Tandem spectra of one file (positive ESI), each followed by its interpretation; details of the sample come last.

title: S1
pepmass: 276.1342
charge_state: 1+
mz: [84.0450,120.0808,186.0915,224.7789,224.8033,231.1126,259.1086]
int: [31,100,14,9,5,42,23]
annotation: ["C4H6NO+","C8H10N+","C12H12NO+ (loss of C2H6N2O2)",null,null,"C13H15N2O2+ (loss of CH3NO)","C14H15N2O3+ (loss of NH3)"]
ID: The ion is C14H18N3O3+. Likely class: Carboxylic acids and derivatives. Confidence 1.00. Observed at 65 s.
Possible structures for C14H17N3O3 [M+H]+ (probability): 0.30 Cyclo(S-Phe-S-Gln), NC(=O)CCC1NC(=O)C(Cc2ccccc2)NC1=O; 0.70 something else

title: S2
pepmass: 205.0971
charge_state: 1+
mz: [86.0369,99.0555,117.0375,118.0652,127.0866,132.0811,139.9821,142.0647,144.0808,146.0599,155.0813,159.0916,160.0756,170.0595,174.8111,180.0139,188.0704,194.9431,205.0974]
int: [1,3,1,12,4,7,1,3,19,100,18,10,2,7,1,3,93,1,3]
annotation: [null,null,null,"C8H8N+ (loss of C3H5NO2)",null,"C9H10N+ (loss of C2H3NO2)",null,"C10H8N+ (loss of CH5NO2)","C10H10N+ (loss of CH3NO2)","C9H8NO+ (loss of C2H5NO)",null,"C10H11N2+ (loss of CH2O2)","C10H10NO+ (loss of CH3NO)","C11H8NO+ (loss of H2O + NH3)",null,null,"C11H10NO2+ (loss of NH3)",null,"C11H13N2O2+ (precursor)"]
ID: Level 2: Tryptophan | C11H12N2O2 | [M+H]+ | NC(Cc1c[nH]c2ccccc12)C(=O)O Alternative with the same formula: O=C(O)CNCc1c[nH]c2ccccc12. Observed at 65 s.

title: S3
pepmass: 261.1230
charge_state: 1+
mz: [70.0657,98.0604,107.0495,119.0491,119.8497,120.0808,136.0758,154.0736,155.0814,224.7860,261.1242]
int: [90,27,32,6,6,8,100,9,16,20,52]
annotation: ["C4H8N+ pyrrolinium (proline/pyrrolidine immonium)","C5H8NO+","C7H7O+ hydroxybenzyl","C8H7O+",null,null,"C8H10NO+ tyrosine immonium",null,"C7H11N2O2+ (piece *C1N=C(O)C2CCCN2C1=O)",null,"C14H17N2O3+ (precursor)"]
ID: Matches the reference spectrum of cyclo(tyrosyl-prolyl). Formula C14H16N2O3, ion [M+H]+, structure O=C1C(Cc2ccc(O)cc2)N=C(O)C2CCCN12. Observed at 62 s.

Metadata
Species: Escherichia coli
Mass spectrometer: Q Exactive HF
Preparation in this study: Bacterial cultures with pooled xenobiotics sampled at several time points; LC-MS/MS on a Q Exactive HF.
This injection: method: Q Exactive HF; time: time point 1
Project: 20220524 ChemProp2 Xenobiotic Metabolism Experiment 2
